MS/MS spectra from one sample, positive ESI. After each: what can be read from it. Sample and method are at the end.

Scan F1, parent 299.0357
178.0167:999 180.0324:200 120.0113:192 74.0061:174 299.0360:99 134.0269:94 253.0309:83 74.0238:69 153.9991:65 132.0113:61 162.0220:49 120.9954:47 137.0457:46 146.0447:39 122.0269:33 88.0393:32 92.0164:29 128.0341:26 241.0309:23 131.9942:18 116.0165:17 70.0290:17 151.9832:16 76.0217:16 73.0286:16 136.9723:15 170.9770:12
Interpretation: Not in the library, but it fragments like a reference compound (CC(NC(CSSCC(N)C(=O)O)C(=O)O)C(=O)O) offset by -14.0157 = -CH2. (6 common, 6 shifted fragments) Likely C8H14N2O6S2, observed as [M+H]+. The scaffold is a hypothesis. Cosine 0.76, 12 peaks. RT 149 s.
Fragment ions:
74.0061: C2H4NS+
74.0238: C2H4NO2+
92.0164: C2H6NOS+
120.0113: C3H6NO2S+
122.0269: C3H8NO2S+
132.0113: C4H6NO2S+
134.0269: C4H8NO2S+
146.0447: C5H8NO4+
151.9832: C3H6NO2S2+
153.9991: C3H8NO2S2+
178.0167: C5H8NO4S+
180.0324: C5H10NO4S+
253.0309: C7H13N2O4S2+
299.0360: precursor

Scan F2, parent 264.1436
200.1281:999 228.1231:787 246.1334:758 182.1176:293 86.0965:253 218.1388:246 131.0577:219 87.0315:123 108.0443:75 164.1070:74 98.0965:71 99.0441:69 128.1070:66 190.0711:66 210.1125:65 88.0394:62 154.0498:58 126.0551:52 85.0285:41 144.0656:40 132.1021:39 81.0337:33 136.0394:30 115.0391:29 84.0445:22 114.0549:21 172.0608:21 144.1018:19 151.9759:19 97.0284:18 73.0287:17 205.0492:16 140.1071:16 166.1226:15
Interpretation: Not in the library, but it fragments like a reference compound (CC(C)CC(NC(C=O)C(O)C(O)C(O)CO)C(=O)O) offset by -30.0106 = -CH2O. 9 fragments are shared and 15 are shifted. Ion C11H22NO6+, neutral C11H21NO6. The link is tentative. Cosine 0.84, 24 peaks. RT 150 s.
Fragment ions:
84.0445: C4H6NO+
85.0285: C4H5O2+
86.0965: C5H12N+
88.0394: C3H6NO2+
97.0284: C5H5O2+
98.0965: C6H12N+
99.0441: C5H7O2+
114.0549: C5H8NO2+
126.0551: C6H8NO2+
128.1070: C7H14NO+
132.1021: C6H14NO2+
140.1071: C8H14NO+
144.0656: C6H10NO3+
144.1018: C7H14NO2+
164.1070: C10H14NO+
166.1226: C10H16NO+
182.1176: C10H16NO2+
190.0711: C7H12NO5+
200.1281: C10H18NO3+
210.1125: C11H16NO3+
218.1388: C10H20NO4+
228.1231: C11H18NO4+
246.1334: C11H20NO5+

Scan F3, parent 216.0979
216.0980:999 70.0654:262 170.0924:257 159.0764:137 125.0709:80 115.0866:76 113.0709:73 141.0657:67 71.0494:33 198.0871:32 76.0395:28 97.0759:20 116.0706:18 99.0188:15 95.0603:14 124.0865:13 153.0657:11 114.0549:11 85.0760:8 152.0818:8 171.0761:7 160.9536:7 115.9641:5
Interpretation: Ion C8H14N3O4+, likely [M+H]+ of C8H13N3O4; structure open. Class: Carboxylic acids and derivatives. Confidence 0.77. RT 155 s.
Fragment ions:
70.0654: C4H8N+
71.0494: C4H7O+
76.0395: C2H6NO2+
95.0603: C5H7N2+
97.0759: C5H9N2+
99.0188: C3H3N2O2+
113.0709: C5H9N2O+
114.0549: C5H8NO2+
115.0866: C5H11N2O+
116.0706: C5H10NO2+
124.0865: C6H10N3+
125.0709: C6H9N2O+
141.0657: C6H9N2O2+
153.0657: C7H9N2O2+
159.0764: C6H11N2O3+
170.0924: C7H12N3O2+
198.0871: C8H12N3O3+
216.0980: precursor

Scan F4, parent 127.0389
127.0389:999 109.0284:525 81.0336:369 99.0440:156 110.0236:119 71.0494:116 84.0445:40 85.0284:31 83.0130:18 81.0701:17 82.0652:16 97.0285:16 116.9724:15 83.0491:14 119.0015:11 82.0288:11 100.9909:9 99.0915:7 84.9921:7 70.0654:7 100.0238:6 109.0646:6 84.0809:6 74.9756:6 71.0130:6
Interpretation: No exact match. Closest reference: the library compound, Cc1cc(O)c(C)o1 ([M+H]+ 113.0597), shifted by +13.9793 (+O -H2). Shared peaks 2, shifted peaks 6. That gives C6H6O3 ([M+H]+). The link is tentative. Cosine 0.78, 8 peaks. RT 156 s.
Fragment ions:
71.0130: C3H3O2+
71.0494: C4H7O+
81.0336: C5H5O+
83.0130: C4H3O2+
84.9921: C3HO3+
85.0284: C4H5O2+
99.0440: C5H7O2+
109.0284: C6H5O2+
127.0389: precursor

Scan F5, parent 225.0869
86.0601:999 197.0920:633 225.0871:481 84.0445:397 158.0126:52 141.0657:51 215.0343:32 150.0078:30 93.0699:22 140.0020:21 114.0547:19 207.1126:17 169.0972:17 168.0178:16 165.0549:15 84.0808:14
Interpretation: The ion is C10H13N2O4+. Class: Carboxylic acids and derivatives. Confidence 1.00. RT 159 s.
Ranked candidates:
O=C(O)CCC1NC(=O)C2CC(O)CN2C1=O as [M+H-H2O]+ (in silico): 0.18
O=C1CC2C(=O)N3CC(O)CC3C(=O)N2C1 as [M+H]+: 0.05
something else: 0.77
Fragment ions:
84.0445: C4H6NO+
86.0601: C4H8NO+
141.0657: C6H9N2O2+
197.0920: C9H13N2O3+
225.0871: precursor

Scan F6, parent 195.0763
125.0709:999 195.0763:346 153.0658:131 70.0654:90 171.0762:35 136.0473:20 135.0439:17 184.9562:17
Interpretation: The ion is C9H11N2O3+. Confidence 0.98. RT 160 s.
Fragment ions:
70.0654: C4H8N+
125.0709: C6H9N2O+
153.0658: C7H9N2O2+
195.0763: precursor

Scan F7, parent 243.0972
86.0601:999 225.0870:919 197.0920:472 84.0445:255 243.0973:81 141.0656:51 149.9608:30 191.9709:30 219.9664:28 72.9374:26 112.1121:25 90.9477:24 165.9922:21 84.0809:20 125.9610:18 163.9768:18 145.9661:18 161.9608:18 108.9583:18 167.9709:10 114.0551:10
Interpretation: Ion C10H15N2O5+, likely [M+H]+ of C10H14N2O5; structure open. Confidence 0.98. RT 165 s.
Ranked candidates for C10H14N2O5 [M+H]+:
O=C(O)CCC1NC(=O)C2CC(O)CN2C1=O (in silico): 0.20
something else: 0.80
Fragment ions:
84.0445: C4H6NO+
86.0601: C4H8NO+
141.0656: C6H9N2O2+
197.0920: C9H13N2O3+
225.0870: C10H13N2O4+
243.0973: precursor

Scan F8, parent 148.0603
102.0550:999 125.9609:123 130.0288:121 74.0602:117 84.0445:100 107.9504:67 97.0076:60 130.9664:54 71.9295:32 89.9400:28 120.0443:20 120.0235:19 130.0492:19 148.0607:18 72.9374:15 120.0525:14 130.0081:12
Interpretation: Ion C5H10NO4+, likely [M+H]+ of C5H9NO4; structure open. Confidence 0.93. RT 166 s.
Ranked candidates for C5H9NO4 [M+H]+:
threo-beta-Methylaspartic acid, CC(C(=O)O)C(N)C(=O)O: 0.09
glutamic acid, NC(CCC(=O)O)C(=O)O: 0.07
3-(Carboxymethylamino)propanoic acid, O=C(O)CCNCC(=O)O: 0.04
something else: 0.80
Fragment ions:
74.0602: C3H8NO+
84.0445: C4H6NO+
102.0550: C4H8NO2+
148.0607: precursor

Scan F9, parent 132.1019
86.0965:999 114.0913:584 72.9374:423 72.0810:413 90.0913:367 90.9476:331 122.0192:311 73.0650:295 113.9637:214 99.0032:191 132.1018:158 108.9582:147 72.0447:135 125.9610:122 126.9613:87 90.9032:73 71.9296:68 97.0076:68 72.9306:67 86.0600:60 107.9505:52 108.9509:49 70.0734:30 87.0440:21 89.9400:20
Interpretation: The ion is C6H14NO2+. Confidence 1.00. RT 168 s.
Fragment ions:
72.0447: C3H6NO+
72.0810: C4H10N+
73.0650: C4H9O+
86.0600: C4H8NO+
86.0965: C5H12N+
90.0913: C4H12NO+
114.0913: C6H12NO+
132.1018: precursor

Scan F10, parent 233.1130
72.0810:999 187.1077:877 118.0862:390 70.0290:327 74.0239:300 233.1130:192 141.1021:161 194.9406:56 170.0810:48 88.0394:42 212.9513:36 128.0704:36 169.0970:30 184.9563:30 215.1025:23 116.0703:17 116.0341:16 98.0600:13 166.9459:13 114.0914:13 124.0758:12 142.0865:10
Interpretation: Ion C9H17N2O5+, likely [M+H]+ of C9H16N2O5; structure open. Confidence 0.98. RT 172 s.
Ranked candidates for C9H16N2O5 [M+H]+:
CC(C)C(NC(=O)CC(N)C(=O)O)C(=O)O: 0.46
Aspartyl-Valine, CC(C)C(NC(=O)C(N)CC(=O)O)C(=O)O: 0.17
something else: 0.37
Fragment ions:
70.0290: C3H4NO+
72.0810: C4H10N+
74.0239: C2H4NO2+
88.0394: C3H6NO2+
118.0862: C5H12NO2+
141.1021: C7H13N2O+
170.0810: C8H12NO3+
187.1077: C8H15N2O3+
233.1130: precursor

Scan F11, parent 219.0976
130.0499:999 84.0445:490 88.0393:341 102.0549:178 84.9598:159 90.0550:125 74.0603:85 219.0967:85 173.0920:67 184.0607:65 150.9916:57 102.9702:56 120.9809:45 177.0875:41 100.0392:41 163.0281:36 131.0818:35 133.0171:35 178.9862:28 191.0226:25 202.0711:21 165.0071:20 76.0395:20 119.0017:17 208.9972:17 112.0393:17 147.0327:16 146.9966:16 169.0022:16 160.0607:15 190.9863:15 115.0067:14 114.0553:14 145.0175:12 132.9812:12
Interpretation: Ion C8H15N2O5+, likely [M+H]+ of C8H14N2O5; structure open. Confidence 0.96. RT 175 s.
Ranked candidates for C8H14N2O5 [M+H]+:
CC(=O)NC(CNC(C)C(=O)O)C(=O)O (in silico): 0.08
Alanine glutamate, CC(N)C(=O)NC(CCC(=O)O)C(=O)O: 0.06
CC(=O)NC(COC(=O)C(C)N)C(=O)O (in silico): 0.04
something else: 0.82
Fragment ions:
74.0603: C3H8NO+
84.0445: C4H6NO+
88.0393: C3H6NO2+
90.0550: C3H8NO2+
100.0392: C4H6NO2+
102.0549: C4H8NO2+
130.0499: C5H8NO3+
173.0920: C7H13N2O3+
177.0875: C6H13N2O4+
184.0607: C8H10NO4+
219.0967: precursor

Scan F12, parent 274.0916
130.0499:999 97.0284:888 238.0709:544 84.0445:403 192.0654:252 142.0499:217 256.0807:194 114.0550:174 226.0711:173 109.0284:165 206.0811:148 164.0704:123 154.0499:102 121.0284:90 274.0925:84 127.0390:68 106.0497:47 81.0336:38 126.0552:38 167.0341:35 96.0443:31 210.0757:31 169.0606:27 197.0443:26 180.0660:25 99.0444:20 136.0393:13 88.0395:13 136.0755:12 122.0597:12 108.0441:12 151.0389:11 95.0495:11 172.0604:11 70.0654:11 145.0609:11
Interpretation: The ion is C11H16NO7+. Class: Carboxylic acids and derivatives. Confidence 0.99. RT 176 s.
Ranked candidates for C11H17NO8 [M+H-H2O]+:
N-Fructosyl pyroglutamate, O=C(O)C1CCC(=O)N1CC1(O)OC(CO)C(O)C1O: 0.12
O=C(O)C1CCC(=O)N1CC1(O)OCC(O)C(O)C1O: 0.07
O=C(CN1C(=O)CCC1C(=O)O)C(O)C(O)C(O)CO: 0.04
something else: 0.77
Fragment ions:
84.0445: C4H6NO+
97.0284: C5H5O2+
106.0497: C3H8NO3+
109.0284: C6H5O2+
114.0550: C5H8NO2+
121.0284: C7H5O2+
127.0390: C6H7O3+
130.0499: C5H8NO3+
142.0499: C6H8NO3+
154.0499: C7H8NO3+
164.0704: C9H10NO2+
192.0654: C10H10NO3+
226.0711: C10H12NO5+
238.0709: C11H12NO5+
256.0807: C11H14NO6+
274.0925: precursor

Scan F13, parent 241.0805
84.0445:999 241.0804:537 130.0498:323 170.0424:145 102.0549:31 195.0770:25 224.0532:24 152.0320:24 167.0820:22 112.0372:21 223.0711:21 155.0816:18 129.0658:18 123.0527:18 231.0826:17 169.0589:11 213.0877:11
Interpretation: The ion is C10H13N2O5+. Class: Carboxylic acids and derivatives. Confidence 0.99. RT 177 s.
Ranked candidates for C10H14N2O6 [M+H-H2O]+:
PyroGlu-Glu, O=C(O)CCC(NC(=O)C1CCC(=O)N1)C(=O)O: 0.21
O=C(O)CCC1N=C(O)C(CCC(=O)O)N=C1O: 0.04
NC(CCC(=O)O)C(=O)N1C(=O)CCC1C(=O)O (in silico): 0.03
something else: 0.72
Fragment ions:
84.0445: C4H6NO+
130.0498: C5H8NO3+
241.0804: precursor

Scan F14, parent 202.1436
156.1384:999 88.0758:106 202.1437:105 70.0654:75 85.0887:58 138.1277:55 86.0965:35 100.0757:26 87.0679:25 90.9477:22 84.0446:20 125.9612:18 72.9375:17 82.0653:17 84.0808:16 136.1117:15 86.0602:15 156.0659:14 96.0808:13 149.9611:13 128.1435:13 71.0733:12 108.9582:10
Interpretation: Ion C10H20NO3+, likely [M+H]+ of C10H19NO3; structure open. Class: Carboxylic acids and derivatives. Confidence 0.98. RT 179 s.
Ranked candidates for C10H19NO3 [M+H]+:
CC(=O)C(C)NC(CC(C)C)C(=O)O (in silico): 0.08
CCC(C)C(NC(C)C(C)=O)C(=O)O (in silico): 0.07
something else: 0.85
Fragment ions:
70.0654: C4H8N+
88.0758: C4H10NO+
138.1277: C9H16N+
156.1384: C9H18NO+
202.1437: precursor

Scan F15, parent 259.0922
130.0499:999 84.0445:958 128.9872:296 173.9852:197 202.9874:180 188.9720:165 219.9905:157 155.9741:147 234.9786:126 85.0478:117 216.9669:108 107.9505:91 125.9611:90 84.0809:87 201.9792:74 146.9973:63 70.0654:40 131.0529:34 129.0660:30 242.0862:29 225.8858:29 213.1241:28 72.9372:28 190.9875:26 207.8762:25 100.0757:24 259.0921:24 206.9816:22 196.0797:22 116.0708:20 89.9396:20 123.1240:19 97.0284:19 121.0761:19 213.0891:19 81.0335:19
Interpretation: The ion is C10H15N2O6+. Class: Carboxylic acids and derivatives. Confidence 0.99. RT 182 s.
Fragment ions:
84.0445: C4H6NO+
84.0809: C5H10N+
130.0499: C5H8NO3+
259.0921: precursor

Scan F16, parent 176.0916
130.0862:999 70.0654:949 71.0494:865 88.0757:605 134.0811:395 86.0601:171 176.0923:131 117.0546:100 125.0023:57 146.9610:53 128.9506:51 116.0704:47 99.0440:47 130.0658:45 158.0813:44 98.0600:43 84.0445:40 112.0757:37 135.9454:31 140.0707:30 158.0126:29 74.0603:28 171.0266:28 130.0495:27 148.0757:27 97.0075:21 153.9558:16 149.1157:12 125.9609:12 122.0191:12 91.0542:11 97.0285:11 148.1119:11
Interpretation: Ion C7H14NO4+, likely [M+H]+ of C7H13NO4; structure open. Confidence 0.98. RT 184 s.
Ranked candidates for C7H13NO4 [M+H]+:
5-acetamido-2-hydroxypentanoic acid, CC(=O)NCCCC(O)C(=O)O: 0.11
2-acetamido-5-hydroxypentanoic acid, CC(=O)NC(CCCO)C(=O)O (in silico): 0.07
something else: 0.82
Fragment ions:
70.0654: C4H8N+
71.0494: C4H7O+
84.0445: C4H6NO+
86.0601: C4H8NO+
88.0757: C4H10NO+
98.0600: C5H8NO+
99.0440: C5H7O2+
116.0704: C5H10NO2+
117.0546: C5H9O3+
130.0862: C6H12NO2+
134.0811: C5H12NO3+
158.0813: C7H12NO3+
176.0923: precursor

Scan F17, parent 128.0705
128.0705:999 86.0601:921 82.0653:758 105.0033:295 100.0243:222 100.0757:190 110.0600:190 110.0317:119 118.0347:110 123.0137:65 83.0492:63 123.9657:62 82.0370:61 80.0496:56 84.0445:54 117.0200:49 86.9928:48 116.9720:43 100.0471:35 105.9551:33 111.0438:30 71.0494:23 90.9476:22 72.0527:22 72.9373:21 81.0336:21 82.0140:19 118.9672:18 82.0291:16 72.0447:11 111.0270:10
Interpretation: The ion is C6H10NO2+. Confidence 0.99. RT 185 s.
Fragment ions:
80.0496: C5H6N+
82.0653: C5H8N+
83.0492: C5H7O+
84.0445: C4H6NO+
86.0601: C4H8NO+
100.0757: C5H10NO+
110.0600: C6H8NO+
128.0705: precursor

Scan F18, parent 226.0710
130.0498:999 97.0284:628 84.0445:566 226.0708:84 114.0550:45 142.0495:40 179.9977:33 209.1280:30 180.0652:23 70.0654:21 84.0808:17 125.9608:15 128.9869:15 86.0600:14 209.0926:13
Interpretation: The ion is C10H12NO5+. Confidence 1.00. RT 185 s.
Fragment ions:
84.0445: C4H6NO+
97.0284: C5H5O2+
114.0550: C5H8NO2+
130.0498: C5H8NO3+
142.0495: C6H8NO3+
226.0708: precursor

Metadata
Organism or sample type: Ampelomyces
Mass spectrometer: Q Exactive
Study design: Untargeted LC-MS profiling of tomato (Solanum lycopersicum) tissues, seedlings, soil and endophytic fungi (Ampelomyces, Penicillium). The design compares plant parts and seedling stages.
Material: fungal Filtrate
Method: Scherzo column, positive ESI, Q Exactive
Extract: methanol-water (1:1)
Dataset: Tomato Endophyte Positive Mode
Repository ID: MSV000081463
